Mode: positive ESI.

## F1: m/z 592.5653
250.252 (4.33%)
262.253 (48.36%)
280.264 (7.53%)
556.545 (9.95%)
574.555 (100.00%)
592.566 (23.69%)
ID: Composition C38H74NO3+; not identified further. Estimated probability 1.00. It comes off at 7.5 min.
Annotated peaks: m/z 250.252 C17H32N+; m/z 262.253 C18H32N+; m/z 280.264 C18H34NO+; m/z 556.545 C38H70NO+ loss of 2 H2O; m/z 574.555 C38H72NO2+ loss of H2O; m/z 592.566 C38H74NO3+ precursor

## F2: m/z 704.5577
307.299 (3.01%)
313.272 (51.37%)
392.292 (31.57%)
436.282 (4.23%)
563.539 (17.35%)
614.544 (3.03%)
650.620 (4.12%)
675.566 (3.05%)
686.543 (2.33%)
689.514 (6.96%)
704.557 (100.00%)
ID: Composition C39H79NO7P+; not identified further. Class: Glycerophospholipids. Estimated probability 1.00. It comes off at 7.5 min.
Annotated peaks: m/z 307.299 C21H39O+; m/z 313.272 C19H37O3+; m/z 392.292 C20H43NO4P+; m/z 436.282 C21H43NO6P+; m/z 563.539 C37H71O3+; m/z 686.543 C39H77NO6P+ loss of H2O; m/z 704.557 C39H79NO7P+ precursor

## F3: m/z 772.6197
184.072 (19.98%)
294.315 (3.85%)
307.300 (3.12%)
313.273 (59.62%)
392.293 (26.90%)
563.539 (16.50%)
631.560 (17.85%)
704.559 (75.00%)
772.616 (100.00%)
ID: [M+H]+ of PC O-36:2, C44H86NO7P. Estimated probability 0.94. It comes off at 7.5 min.
Annotated peaks: m/z 184.072 C9H12O4+•; m/z 294.315 C20H40N+; m/z 307.300 C21H39O+; m/z 313.273 C19H37O3+; m/z 563.539 C37H71O3+; m/z 704.559 C39H79NO7P+ loss of C5H8; m/z 772.616 C44H87NO7P+ precursor

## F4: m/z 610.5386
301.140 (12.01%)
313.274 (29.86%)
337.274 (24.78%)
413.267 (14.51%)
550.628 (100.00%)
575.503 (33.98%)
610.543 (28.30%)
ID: Fragments are those of a diacylglycerol. Mass fits DG 16:0_18:2, C37H68O5, as [M+NH4]+. Chain lengths come from the fragments; sn-positions and double-bond positions are open. It comes off at 7.6 min.
Annotated peaks: m/z 313.274 C19H37O3+; m/z 337.274 C21H37O3+; m/z 575.503 C37H67O4+ loss of H2O + NH3; m/z 610.543 C37H72NO5+ precursor

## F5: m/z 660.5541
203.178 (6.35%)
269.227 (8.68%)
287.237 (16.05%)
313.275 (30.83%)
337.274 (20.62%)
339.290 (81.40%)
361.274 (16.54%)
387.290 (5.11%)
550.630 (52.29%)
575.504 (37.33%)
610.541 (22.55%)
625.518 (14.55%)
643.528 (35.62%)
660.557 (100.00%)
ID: Composition C41H74NO5+; not identified further. Class: Glycerolipids. Estimated probability 1.00. It comes off at 7.6 min.
Annotated peaks: m/z 203.178 C15H23+; m/z 269.227 C20H29+; m/z 287.237 C20H31O+; m/z 313.275 C19H37O3+; m/z 337.274 C21H37O3+; m/z 339.290 C21H39O3+; m/z 361.274 C23H37O3+; m/z 387.290 C25H39O3+; m/z 575.504 C37H67O4+ loss of C4H7NO; m/z 610.541 C37H72NO5+ loss of C4H2; m/z 625.518 C41H69O4+ loss of H2O + NH3; m/z 643.528 C41H71O5+ loss of NH3; m/z 660.557 C41H74NO5+ precursor

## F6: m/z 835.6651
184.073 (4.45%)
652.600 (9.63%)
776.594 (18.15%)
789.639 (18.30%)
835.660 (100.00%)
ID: [M+Na]+ of SM 42:2;O2, C47H93N2O6P. Estimated probability 0.90. It comes off at 7.7 min.
Annotated peaks: m/z 776.594 C44H84NNaO6P+ loss of C3H9N; m/z 835.660 C47H93N2NaO6P+ precursor

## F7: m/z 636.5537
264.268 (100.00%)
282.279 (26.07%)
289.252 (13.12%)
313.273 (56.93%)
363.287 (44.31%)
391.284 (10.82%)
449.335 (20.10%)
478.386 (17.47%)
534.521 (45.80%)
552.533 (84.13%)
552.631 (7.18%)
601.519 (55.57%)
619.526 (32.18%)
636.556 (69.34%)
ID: Composition C39H74NO5+; not identified further. Class: Glycerolipids. Estimated probability 0.99. It comes off at 7.7 min.
Annotated peaks: m/z 264.268 C18H34N+; m/z 282.279 C18H36NO+; m/z 289.252 C20H33O+; m/z 313.273 C19H37O3+; m/z 363.287 C23H39O3+; m/z 478.386 C29H52NO4+; m/z 534.521 C35H68NO2+; m/z 552.533 C35H70NO3+ loss of C4H4O2; m/z 601.519 C39H69O4+ loss of H2O + NH3; m/z 619.526 C39H71O5+ loss of NH3; m/z 636.556 C39H74NO5+ precursor

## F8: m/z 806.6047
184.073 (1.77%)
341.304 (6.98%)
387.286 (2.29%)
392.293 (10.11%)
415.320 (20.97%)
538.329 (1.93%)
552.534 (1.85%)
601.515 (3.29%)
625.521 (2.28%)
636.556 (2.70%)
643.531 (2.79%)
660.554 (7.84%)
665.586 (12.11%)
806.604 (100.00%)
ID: Composition C47H85NO7P+; not identified further. Class: Glycerophospholipids. Estimated probability 0.98. It comes off at 7.7 min.
Annotated peaks: m/z 184.073 C5H15NO4P+; m/z 341.304 C21H41O3+; m/z 415.320 C27H43O3+; m/z 538.329 C29H49NO6P+; m/z 552.534 C35H70NO3+; m/z 601.515 C39H69O4+; m/z 625.521 C41H69O4+; m/z 665.586 C45H77O3+; m/z 806.604 C47H85NO7P+ precursor

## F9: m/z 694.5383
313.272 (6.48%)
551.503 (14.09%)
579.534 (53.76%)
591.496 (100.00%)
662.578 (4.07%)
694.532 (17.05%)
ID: Likely formula C37H73O8P ([M+NH4]+, ion C37H77NO8P+). Class: Glycerophospholipids. Estimated probability 0.91. It comes off at 7.8 min.
Annotated peaks: m/z 313.272 C19H37O3+; m/z 551.503 C35H67O4+; m/z 591.496 C37H67O5+; m/z 694.532 C37H77NO8P+ precursor

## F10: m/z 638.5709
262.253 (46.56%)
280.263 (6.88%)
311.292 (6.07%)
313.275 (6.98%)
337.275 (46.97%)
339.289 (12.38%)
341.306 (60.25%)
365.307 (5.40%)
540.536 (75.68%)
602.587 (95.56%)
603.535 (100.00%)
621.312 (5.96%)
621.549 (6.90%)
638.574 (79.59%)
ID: Composition C39H76NO5+; not identified further. Class: Glycerolipids. Estimated probability 1.00. It comes off at 8.1 min.
Annotated peaks: m/z 262.253 C18H32N+; m/z 280.263 C18H34NO+; m/z 313.275 C19H37O3+; m/z 337.275 C21H37O3+; m/z 339.289 C21H39O3+; m/z 341.306 C21H41O3+; m/z 540.536 C34H70NO3+ loss of C5H6O2; m/z 603.535 C39H71O4+ loss of H2O + NH3; m/z 638.574 C39H76NO5+ precursor

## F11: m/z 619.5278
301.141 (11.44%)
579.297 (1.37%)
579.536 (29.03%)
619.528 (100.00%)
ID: Ion formula probably C37H72NaO5+. It comes off at 8.4 min.
Annotated peaks: m/z 579.536 C37H71O4+ loss of HNaO; m/z 619.528 C37H72NaO5+ precursor

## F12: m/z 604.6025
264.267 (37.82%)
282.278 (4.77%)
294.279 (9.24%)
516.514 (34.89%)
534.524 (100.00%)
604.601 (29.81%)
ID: Composition C40H78NO2+; not identified further. Class: Sphingolipids. Estimated probability 0.98. It comes off at 8.4 min.
Annotated peaks: m/z 264.267 C18H34N+; m/z 282.278 C18H36NO+; m/z 294.279 C19H36NO+; m/z 516.514 C35H66NO+ loss of C5H12O; m/z 534.524 C35H68NO2+ loss of C5H10; m/z 604.601 C40H78NO2+ precursor

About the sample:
Run type: pooled QC
Method: QTOF positive mode
Study: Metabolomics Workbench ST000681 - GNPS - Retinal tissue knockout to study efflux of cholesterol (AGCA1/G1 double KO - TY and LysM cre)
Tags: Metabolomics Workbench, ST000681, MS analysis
